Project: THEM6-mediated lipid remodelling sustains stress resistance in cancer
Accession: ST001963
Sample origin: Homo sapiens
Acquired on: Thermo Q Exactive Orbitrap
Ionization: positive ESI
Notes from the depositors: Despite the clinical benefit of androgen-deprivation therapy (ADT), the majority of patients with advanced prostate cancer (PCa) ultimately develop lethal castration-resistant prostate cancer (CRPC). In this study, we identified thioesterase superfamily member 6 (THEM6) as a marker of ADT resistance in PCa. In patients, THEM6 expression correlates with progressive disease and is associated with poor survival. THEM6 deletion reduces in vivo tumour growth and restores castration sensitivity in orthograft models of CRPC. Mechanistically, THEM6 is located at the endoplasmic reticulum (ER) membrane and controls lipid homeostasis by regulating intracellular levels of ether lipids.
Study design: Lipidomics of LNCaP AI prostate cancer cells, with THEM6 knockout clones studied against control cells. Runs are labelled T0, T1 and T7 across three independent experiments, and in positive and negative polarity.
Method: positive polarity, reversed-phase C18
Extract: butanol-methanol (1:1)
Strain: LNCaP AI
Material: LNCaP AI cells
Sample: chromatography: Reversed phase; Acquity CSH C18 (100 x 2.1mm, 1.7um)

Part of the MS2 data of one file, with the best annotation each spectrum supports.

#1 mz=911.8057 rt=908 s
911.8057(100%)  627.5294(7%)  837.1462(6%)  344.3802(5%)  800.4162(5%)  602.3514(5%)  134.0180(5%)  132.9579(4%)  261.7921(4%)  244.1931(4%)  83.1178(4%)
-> Unknown.

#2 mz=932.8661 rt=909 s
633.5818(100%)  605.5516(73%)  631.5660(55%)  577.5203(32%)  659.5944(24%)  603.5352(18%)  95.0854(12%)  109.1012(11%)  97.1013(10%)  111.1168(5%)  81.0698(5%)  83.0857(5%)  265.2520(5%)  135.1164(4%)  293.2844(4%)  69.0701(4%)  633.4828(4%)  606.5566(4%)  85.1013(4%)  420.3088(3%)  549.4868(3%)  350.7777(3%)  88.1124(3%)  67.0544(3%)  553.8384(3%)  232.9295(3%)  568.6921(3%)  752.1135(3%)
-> [M+NH4]+ of TG 56:2, C59H110O6 (rule-based lipid annotation).

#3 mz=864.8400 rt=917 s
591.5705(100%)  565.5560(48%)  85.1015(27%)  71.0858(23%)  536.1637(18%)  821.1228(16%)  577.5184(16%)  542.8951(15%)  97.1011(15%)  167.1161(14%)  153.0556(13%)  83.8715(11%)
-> Ion C55H110NO5+, likely [M+NH4]+ of C55H106O5; structure open. Likely class: Glycerolipids.

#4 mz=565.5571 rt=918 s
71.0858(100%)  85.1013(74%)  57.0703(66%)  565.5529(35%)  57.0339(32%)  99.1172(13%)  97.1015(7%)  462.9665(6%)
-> The ion is best explained as C37H73O3+. Co-elutes with 3, which gives this ion as a fragment: possibly formed in the source.

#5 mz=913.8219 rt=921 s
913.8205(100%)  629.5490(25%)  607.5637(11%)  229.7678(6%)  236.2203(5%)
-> Ion formula probably C57H110NaO6+.

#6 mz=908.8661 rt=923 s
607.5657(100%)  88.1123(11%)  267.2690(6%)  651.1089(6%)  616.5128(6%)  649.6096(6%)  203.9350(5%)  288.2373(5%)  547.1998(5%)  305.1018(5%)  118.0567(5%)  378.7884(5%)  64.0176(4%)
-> Ion formula C57H114NO6+; adduct and structure open. Likely class: Glycerolipids.

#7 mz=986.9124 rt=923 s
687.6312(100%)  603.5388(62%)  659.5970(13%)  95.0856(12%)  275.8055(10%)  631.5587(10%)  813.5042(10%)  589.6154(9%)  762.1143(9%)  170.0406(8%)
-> Level 3: TG 60:3 | C63H116O6 | [M+NH4]+.

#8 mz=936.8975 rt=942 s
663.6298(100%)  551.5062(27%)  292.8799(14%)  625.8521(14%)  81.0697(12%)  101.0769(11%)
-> Assigned ions: 663.6298 C43H83O4+, 551.5062 C35H67O4+, 81.0697 C6H9+. Lipid: TG 56:0 (C59H114O6, [M+NH4]+). Sum composition; the individual chains are not resolved.

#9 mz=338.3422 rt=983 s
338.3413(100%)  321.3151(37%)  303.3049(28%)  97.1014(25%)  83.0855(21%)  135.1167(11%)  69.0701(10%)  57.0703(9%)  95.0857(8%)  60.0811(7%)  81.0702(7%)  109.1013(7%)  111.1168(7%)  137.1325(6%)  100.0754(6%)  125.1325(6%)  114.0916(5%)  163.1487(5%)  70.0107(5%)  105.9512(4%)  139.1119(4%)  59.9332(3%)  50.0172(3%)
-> [M+H]+ of FA 22:1 amide, C22H43NO.

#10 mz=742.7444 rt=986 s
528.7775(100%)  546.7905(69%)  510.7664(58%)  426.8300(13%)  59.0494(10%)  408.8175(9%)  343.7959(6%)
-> No annotation.

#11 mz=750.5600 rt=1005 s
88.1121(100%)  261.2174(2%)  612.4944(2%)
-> No confident match or formula.

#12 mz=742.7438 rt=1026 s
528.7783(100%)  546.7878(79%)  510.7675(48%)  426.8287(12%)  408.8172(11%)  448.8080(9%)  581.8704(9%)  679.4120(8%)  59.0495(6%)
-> Unknown.

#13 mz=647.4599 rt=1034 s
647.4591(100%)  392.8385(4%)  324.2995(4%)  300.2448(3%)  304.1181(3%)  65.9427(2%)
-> Unknown.

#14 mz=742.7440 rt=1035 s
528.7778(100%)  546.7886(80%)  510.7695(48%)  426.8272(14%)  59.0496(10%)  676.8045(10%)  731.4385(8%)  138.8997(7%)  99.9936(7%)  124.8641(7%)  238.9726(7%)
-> No confident match or formula.

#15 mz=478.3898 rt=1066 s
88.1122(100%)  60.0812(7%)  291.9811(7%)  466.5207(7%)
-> Fragments: 88.1122 C5H14N+, 60.0812 C3H10N+. Ion formula C29H52NO4+; adduct and structure open. Likely class: Steroids and steroid derivatives.

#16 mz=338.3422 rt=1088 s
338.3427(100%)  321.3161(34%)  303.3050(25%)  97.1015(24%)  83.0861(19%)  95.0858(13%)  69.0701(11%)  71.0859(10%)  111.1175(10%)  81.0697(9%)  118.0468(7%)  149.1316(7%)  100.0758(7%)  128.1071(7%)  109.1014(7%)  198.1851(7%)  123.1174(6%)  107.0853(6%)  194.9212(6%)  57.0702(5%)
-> [M+H]+ of FA 22:1 amide, C22H43NO.
